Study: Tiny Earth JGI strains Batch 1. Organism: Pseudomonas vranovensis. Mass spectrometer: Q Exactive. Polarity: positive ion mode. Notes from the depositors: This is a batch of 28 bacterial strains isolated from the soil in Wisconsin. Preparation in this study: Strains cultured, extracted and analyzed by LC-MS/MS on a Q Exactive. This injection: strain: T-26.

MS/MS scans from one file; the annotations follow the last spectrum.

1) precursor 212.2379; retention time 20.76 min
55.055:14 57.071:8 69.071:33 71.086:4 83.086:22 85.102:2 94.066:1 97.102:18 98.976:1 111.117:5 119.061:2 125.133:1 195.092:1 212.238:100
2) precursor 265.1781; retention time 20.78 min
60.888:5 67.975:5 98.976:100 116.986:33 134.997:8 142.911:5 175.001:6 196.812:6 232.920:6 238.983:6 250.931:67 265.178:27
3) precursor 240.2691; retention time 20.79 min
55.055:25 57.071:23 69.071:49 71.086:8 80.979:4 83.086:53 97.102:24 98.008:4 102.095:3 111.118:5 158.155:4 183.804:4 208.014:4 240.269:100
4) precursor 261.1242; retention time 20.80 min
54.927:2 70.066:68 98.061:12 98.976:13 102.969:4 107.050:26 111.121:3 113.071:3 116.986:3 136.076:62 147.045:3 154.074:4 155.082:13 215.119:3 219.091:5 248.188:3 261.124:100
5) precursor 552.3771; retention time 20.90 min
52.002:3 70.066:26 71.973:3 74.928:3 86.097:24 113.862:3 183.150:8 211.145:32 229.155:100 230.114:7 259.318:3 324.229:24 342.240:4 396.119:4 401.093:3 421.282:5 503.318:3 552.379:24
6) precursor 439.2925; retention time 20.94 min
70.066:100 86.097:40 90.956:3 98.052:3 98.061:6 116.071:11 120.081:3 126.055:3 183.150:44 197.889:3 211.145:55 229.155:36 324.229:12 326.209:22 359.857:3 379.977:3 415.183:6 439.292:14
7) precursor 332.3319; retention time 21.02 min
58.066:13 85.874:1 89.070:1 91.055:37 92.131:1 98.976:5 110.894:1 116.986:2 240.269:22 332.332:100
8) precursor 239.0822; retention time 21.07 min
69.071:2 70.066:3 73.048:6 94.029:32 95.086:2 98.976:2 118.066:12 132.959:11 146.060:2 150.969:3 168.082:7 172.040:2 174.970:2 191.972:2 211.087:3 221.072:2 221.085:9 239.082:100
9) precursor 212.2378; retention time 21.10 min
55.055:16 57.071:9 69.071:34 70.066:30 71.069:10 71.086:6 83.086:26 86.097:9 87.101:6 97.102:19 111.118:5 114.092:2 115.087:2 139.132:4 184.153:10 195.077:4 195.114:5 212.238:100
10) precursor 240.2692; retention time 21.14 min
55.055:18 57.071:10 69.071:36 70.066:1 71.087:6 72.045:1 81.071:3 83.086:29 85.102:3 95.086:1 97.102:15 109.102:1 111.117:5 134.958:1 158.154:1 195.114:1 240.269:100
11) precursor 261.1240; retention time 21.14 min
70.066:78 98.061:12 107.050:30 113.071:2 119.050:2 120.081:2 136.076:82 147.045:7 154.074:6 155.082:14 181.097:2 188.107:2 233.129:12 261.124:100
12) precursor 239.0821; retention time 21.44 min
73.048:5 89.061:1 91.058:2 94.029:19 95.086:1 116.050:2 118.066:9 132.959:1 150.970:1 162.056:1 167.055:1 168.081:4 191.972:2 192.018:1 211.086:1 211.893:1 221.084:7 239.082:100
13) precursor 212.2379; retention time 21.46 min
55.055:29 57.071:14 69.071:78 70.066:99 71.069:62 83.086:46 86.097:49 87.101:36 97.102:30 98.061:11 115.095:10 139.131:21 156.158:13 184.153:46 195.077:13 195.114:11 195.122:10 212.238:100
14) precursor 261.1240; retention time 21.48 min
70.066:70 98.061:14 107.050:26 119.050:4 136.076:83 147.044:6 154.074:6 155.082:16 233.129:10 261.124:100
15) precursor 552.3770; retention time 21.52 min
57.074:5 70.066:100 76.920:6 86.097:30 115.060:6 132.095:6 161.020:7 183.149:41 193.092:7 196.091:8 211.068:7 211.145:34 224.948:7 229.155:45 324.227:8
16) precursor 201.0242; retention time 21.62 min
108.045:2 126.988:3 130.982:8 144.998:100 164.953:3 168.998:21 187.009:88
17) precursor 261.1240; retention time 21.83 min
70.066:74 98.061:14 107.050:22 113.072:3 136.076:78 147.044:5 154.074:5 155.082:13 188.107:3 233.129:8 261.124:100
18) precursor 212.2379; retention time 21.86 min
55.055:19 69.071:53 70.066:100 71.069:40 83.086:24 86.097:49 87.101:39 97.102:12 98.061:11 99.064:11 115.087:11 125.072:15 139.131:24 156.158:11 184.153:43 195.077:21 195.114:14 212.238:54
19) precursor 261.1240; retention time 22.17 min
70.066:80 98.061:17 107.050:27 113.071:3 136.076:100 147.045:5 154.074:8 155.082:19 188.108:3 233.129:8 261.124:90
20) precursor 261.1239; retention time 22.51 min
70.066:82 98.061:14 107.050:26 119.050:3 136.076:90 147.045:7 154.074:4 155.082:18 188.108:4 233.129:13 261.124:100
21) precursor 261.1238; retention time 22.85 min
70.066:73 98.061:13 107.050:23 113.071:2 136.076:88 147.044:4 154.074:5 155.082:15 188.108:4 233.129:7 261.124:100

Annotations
1 (212.2379): Ion formula C14H30N+; adduct and structure open.
Peak formulas, by exact mass: 212.238 = C14H30N+ precursor; 111.117 = C8H15+ loss of C6H15N; 97.102 = C7H13+ loss of C7H17N; 85.102 = C6H13+ loss of C8H17N; 83.086 = C6H11+ loss of C8H19N; 71.086 = C5H11+ loss of C9H19N; 69.071 = C5H9+ loss of C9H21N; 57.071 = C4H9+ loss of C10H21N; 55.055 = C4H7+ loss of C10H23N
2 (265.1781): No confident match or formula.
3 (240.2691): Ion formula C16H34N+; adduct and structure open.
Peak formulas, by exact mass: 240.269 = C16H34N+ precursor; 111.118 = C8H15+ loss of C8H19N; 97.102 = C7H13+ loss of C9H21N; 83.086 = C6H11+ loss of C10H23N; 71.086 = C5H11+ loss of C11H23N; 69.071 = C5H9+ loss of C11H25N; 57.071 = C4H9+ loss of C12H25N; 55.055 = C4H7+ loss of C12H27N
4 (261.1242): [M+H]+ of cyclo(tyrosyl-prolyl) (C14H16N2O3); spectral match. N1=C(O)C2CCCN2C(=O)C1Cc1ccc(O)cc1. Compound class: Organic acids and derivatives > Carboxylic acids and derivatives.
Peak formulas, by exact mass: 261.124 = C14H17N2O3+ precursor; 155.082 = C7H11N2O2+ loss of C7H6O; 147.045 = C9H7O2+ loss of C5H10N2O; 136.076 = C8H10NO+ tyrosine immonium; 113.071 = C5H9N2O+ loss of C9H8O2; 107.050 = C7H7O+ hydroxybenzyl; 98.061 = C5H8NO+ loss of C9H9NO2; 70.066 = C4H8N+ pyrrolinium (proline/pyrrolidine immonium)
5 (552.3771): C28H50N5O6+; most likely C28H49N5O6 as [M+H]+. No structure assigned. Class: Carboxylic acids and derivatives. Estimated probability 0.96.
Ranked candidates for C28H49N5O6 [M+H]+: CC(C)CC(N)C(=O)N1CCCC1C(=O)NC(CC(C)C)C(=O)N1CCCC1C(=O)NC(CC(C)C)C(=O)O 20%; CCC(C)C(N)C(=O)N1CCCC1C(=O)NC(C(=O)N1CCCC1C(=O)NC(C(=O)O)C(C)CC)C(C)CC (in silico) 10%; none of these 70%
Peak formulas, by exact mass: 552.379 = C28H50N5O6+ precursor; 421.282 = C22H37N4O4+ loss of C6H13NO2; 342.240 = C17H32N3O4+; 324.229 = C17H30N3O3+; 230.114 = C9H16N3O4+; 229.155 = C11H21N2O3+; 211.145 = C11H19N2O2+; 183.150 = C10H19N2O+; 86.097 = C5H12N+; 70.066 = C4H8N+
6 (439.2925): C22H39N4O5+; most likely C22H38N4O5 as [M+H]+. No structure assigned. Class: Polypeptides. Estimated probability 0.99.
Ranked candidates for C22H38N4O5 [M+H]+: CC(C)CC(N)C(=O)N1CCCC1C(=O)N1CCCC1C(=O)NC(CC(C)C)C(=O)O 4%; CCC(C)C(NC(=O)C1CCCN1C(=O)C1CCCN1C(=O)C(N)CC(C)C)C(=O)O (in silico) 4%; CCC(C)C(N)C(=O)N1CCCC1C(=O)N1CCCC1C(=O)NC(C(=O)O)C(C)CC (in silico) 3%; CCC(C)C(N)C(=O)N1CCCC1C(=O)N1CCCC1C(=O)NC(CC(C)C)C(=O)O (in silico) 3%; none of these 86%
Peak formulas, by exact mass: 439.292 = C22H39N4O5+ precursor; 326.209 = C16H28N3O4+ loss of C6H11NO; 324.229 = C17H30N3O3+ loss of C5H9NO2; 229.155 = C11H21N2O3+; 211.145 = C11H19N2O2+; 183.150 = C10H19N2O+; 116.071 = C5H10NO2+; 98.061 = C5H8NO+; 86.097 = C5H12N+; 70.066 = C4H8N+
7 (332.3319): [M]+ of C23H42N: Benzyl-dimethyl-tetradecylammonium, CCCCCCCCCCCCCC[N+](C)(C)Cc1ccccc1, or an isomer much like it. Class: Benzene and substituted derivatives. Estimated probability 0.95.
Ranked candidates for C23H42N [M]+: Benzyl-dimethyl-tetradecylammonium, CCCCCCCCCCCCCC[N+](C)(C)Cc1ccccc1 95%; none of these 5%
Peak formulas, by exact mass: 332.332 = C23H42N+ precursor; 240.269 = C16H34N+ loss of C7H8; 91.055 = C7H7+; 58.066 = C3H8N+
8 (239.0822): C14H11N2O2+; most likely C14H10N2O2 as [M+H]+. No structure assigned.
Ranked candidates for C14H10N2O2 [M+H]+: 3-benzylpyrrolo[1,2-a]pyrazine-1,4-dione, O=C1N=C(Cc2ccccc2)C(=O)n2cccc21 16%; none of these 84%
Peak formulas, by exact mass: 239.082 = C14H11N2O2+ precursor; 221.072 = C14H9N2O+ loss of H2O; 211.087 = C13H11N2O+ loss of CO; 172.040 = C10H6NO2+ loss of C4H5N; 168.082 = C12H10N+ loss of C2HNO2; 146.060 = C9H8NO+ loss of C5H3NO; 118.066 = C8H8N+ loss of C6H3NO2; 94.029 = C5H4NO+ loss of C9H7NO
9 (212.2378): C14H30N+; most likely C14H29N as [M+H]+. No structure assigned. Estimated probability 0.91.
Ranked candidates for C14H29N [M+H]+: tetradec-7-en-1-amine, CCCCCCC=CCCCCCCN 12%; none of these 88%
Peak formulas, by exact mass: 212.238 = C14H30N+ precursor; 111.118 = C8H15+ loss of C6H15N; 97.102 = C7H13+ loss of C7H17N; 86.097 = C5H12N+ loss of C9H18; 83.086 = C6H11+ loss of C8H19N; 71.086 = C5H11+ loss of C9H19N; 70.066 = C4H8N+ loss of C10H22; 69.071 = C5H9+ loss of C9H21N; 57.071 = C4H9+ loss of C10H21N; 55.055 = C4H7+ loss of C10H23N
10 (240.2692): Ion formula C16H34N+; adduct and structure open.
Peak formulas, by exact mass: 240.269 = C16H34N+ precursor; 111.117 = C8H15+ loss of C8H19N; 97.102 = C7H13+ loss of C9H21N; 85.102 = C6H13+ loss of C10H21N; 83.086 = C6H11+ loss of C10H23N; 81.071 = C6H9+ loss of C10H25N; 71.087 = C5H11+ loss of C11H23N; 69.071 = C5H9+ loss of C11H25N; 57.071 = C4H9+ loss of C12H25N; 55.055 = C4H7+ loss of C12H27N
11 (261.1240): Neutral formula C14H16N2O3 ([M+H]+); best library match cyclo(tyrosyl-prolyl), SMILES O=C1C(Cc2ccc(O)cc2)N=C(O)C2CCCN12. Compound class: Carboxylic acids and derivatives.
Peak formulas, by exact mass: 261.124 = C14H17N2O3+ precursor; 233.129 = C13H17N2O2+ loss of CO; 188.107 = C12H14NO+ loss of C2H3NO2; 155.082 = C7H11N2O2+ loss of C7H6O; 147.045 = C9H7O2+ loss of C5H10N2O; 136.076 = C8H10NO+ tyrosine immonium; 119.050 = C8H7O+ loss of C6H10N2O2; 113.071 = C5H9N2O+ loss of C9H8O2; 107.050 = C7H7O+ hydroxybenzyl; 98.061 = C5H8NO+ loss of C9H9NO2; 70.066 = C4H8N+ pyrrolinium (proline/pyrrolidine immonium)
12 (239.0821): C14H11N2O2+; most likely C14H10N2O2 as [M+H]+. No structure assigned. Estimated probability 0.91.
Ranked candidates for C14H10N2O2 [M+H]+: 3-benzylpyrrolo[1,2-a]pyrazine-1,4-dione, O=C1N=C(Cc2ccccc2)C(=O)n2cccc21 16%; none of these 84%
Peak formulas, by exact mass: 239.082 = C14H11N2O2+ precursor; 211.086 = C13H11N2O+ loss of CO; 168.081 = C12H10N+ loss of C2HNO2; 162.056 = C9H8NO2+ loss of C5H3N; 118.066 = C8H8N+ loss of C6H3NO2; 116.050 = C8H6N+ loss of C6H5NO2; 94.029 = C5H4NO+ loss of C9H7NO
13 (212.2379): C14H30N+; most likely C14H29N as [M+H]+. No structure assigned. Estimated probability 0.91.
Ranked candidates for C14H29N [M+H]+: tetradec-7-en-1-amine, CCCCCCC=CCCCCCCN 12%; none of these 88%
Peak formulas, by exact mass: 212.238 = C14H30N+ precursor; 97.102 = C7H13+ loss of C7H17N; 86.097 = C5H12N+ loss of C9H18; 83.086 = C6H11+ loss of C8H19N; 70.066 = C4H8N+ loss of C10H22; 69.071 = C5H9+ loss of C9H21N; 57.071 = C4H9+ loss of C10H21N; 55.055 = C4H7+ loss of C10H23N
14 (261.1240): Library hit: cyclo(tyrosyl-prolyl); C14H16N2O3; [M+H]+; O=C1C(Cc2ccc(O)cc2)N=C(O)C2CCCN12. Class: Organic acids and derivatives > Carboxylic acids and derivatives.
Peak formulas, by exact mass: 261.124 = C14H17N2O3+ precursor; 233.129 = C13H17N2O2+ loss of CO; 155.082 = C7H11N2O2+ loss of C7H6O; 147.044 = C9H7O2+ loss of C5H10N2O; 136.076 = C8H10NO+ tyrosine immonium; 119.050 = C8H7O+ loss of C6H10N2O2; 107.050 = C7H7O+ hydroxybenzyl; 98.061 = C5H8NO+ loss of C9H9NO2; 70.066 = C4H8N+ pyrrolinium (proline/pyrrolidine immonium)
15 (552.3770): C28H50N5O6+; most likely C28H49N5O6 as [M+H]+. No structure assigned. Estimated probability 0.97.
Ranked candidates for C28H49N5O6 [M+H]+: CC(C)CC(N)C(=O)N1CCCC1C(=O)NC(CC(C)C)C(=O)N1CCCC1C(=O)NC(CC(C)C)C(=O)O 22%; CCC(C)C(N)C(=O)N1CCCC1C(=O)NC(C(=O)N1CCCC1C(=O)NC(C(=O)O)C(C)CC)C(C)CC (in silico) 14%; none of these 64%
Peak formulas, by exact mass: 229.155 = C11H21N2O3+; 211.145 = C11H19N2O2+; 211.068 = C4H11N4O6+; 183.149 = C10H19N2O+; 161.020 = C4H5N2O5+; 86.097 = C5H12N+; 70.066 = C4H8N+
16 (201.0242): Unassigned.
17 (261.1240): Neutral formula C14H16N2O3 ([M+H]+); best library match cyclo(tyrosyl-prolyl), SMILES O=C1C(Cc2ccc(O)cc2)N=C(O)C2CCCN12. Belongs to Organic acids and derivatives / Carboxylic acids and derivatives.
Peak formulas, by exact mass: 261.124 = C14H17N2O3+ precursor; 233.129 = C13H17N2O2+ loss of CO; 188.107 = C12H14NO+ loss of C2H3NO2; 155.082 = C7H11N2O2+ loss of C7H6O; 147.044 = C9H7O2+ loss of C5H10N2O; 136.076 = C8H10NO+ tyrosine immonium; 113.072 = C5H9N2O+ loss of C9H8O2; 107.050 = C7H7O+ hydroxybenzyl; 98.061 = C5H8NO+ loss of C9H9NO2; 70.066 = C4H8N+ pyrrolinium (proline/pyrrolidine immonium)
18 (212.2379): C14H30N+; most likely C14H29N as [M+H]+. No structure assigned.
Ranked candidates for C14H29N [M+H]+: tetradec-7-en-1-amine, CCCCCCC=CCCCCCCN 12%; none of these 88%
Peak formulas, by exact mass: 212.238 = C14H30N+ precursor; 97.102 = C7H13+ loss of C7H17N; 86.097 = C5H12N+ loss of C9H18; 83.086 = C6H11+ loss of C8H19N; 70.066 = C4H8N+ loss of C10H22; 69.071 = C5H9+ loss of C9H21N; 55.055 = C4H7+ loss of C10H23N
19 (261.1240): [M+H]+, C14H16N2O3, O=C1C(Cc2ccc(O)cc2)N=C(O)C2CCCN12, cyclo(tyrosyl-prolyl) [level 2]. Belongs to Carboxylic acids and derivatives.
Peak formulas, by exact mass: 261.124 = C14H17N2O3+ precursor; 233.129 = C13H17N2O2+ loss of CO; 188.108 = C12H14NO+ loss of C2H3NO2; 155.082 = C7H11N2O2+ loss of C7H6O; 147.045 = C9H7O2+ loss of C5H10N2O; 136.076 = C8H10NO+ tyrosine immonium; 113.071 = C5H9N2O+ loss of C9H8O2; 107.050 = C7H7O+ hydroxybenzyl; 98.061 = C5H8NO+ loss of C9H9NO2; 70.066 = C4H8N+ pyrrolinium (proline/pyrrolidine immonium)
20 (261.1239): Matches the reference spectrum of cyclo(tyrosyl-prolyl). Formula C14H16N2O3, ion [M+H]+, structure O=C1C(Cc2ccc(O)cc2)N=C(O)C2CCCN12. Belongs to Organic acids and derivatives / Carboxylic acids and derivatives.
Peak formulas, by exact mass: 261.124 = C14H17N2O3+ precursor; 233.129 = C13H17N2O2+ loss of CO; 188.108 = C12H14NO+ loss of C2H3NO2; 155.082 = C7H11N2O2+ loss of C7H6O; 147.045 = C9H7O2+ loss of C5H10N2O; 136.076 = C8H10NO+ tyrosine immonium; 119.050 = C8H7O+ loss of C6H10N2O2; 107.050 = C7H7O+ hydroxybenzyl; 98.061 = C5H8NO+ loss of C9H9NO2; 70.066 = C4H8N+ pyrrolinium (proline/pyrrolidine immonium)
21 (261.1238): C14H16N2O3, seen as [M+H]+. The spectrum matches cyclo(tyrosyl-prolyl), O=C1C(Cc2ccc(O)cc2)N=C(O)C2CCCN12 (MSI level 2). Class: Carboxylic acids and derivatives.
Peak formulas, by exact mass: 261.124 = C14H17N2O3+ precursor; 233.129 = C13H17N2O2+ loss of CO; 188.108 = C12H14NO+ loss of C2H3NO2; 155.082 = C7H11N2O2+ loss of C7H6O; 147.044 = C9H7O2+ loss of C5H10N2O; 136.076 = C8H10NO+ tyrosine immonium; 113.071 = C5H9N2O+ loss of C9H8O2; 107.050 = C7H7O+ hydroxybenzyl; 98.061 = C5H8NO+ loss of C9H9NO2; 70.066 = C4H8N+ pyrrolinium (proline/pyrrolidine immonium)
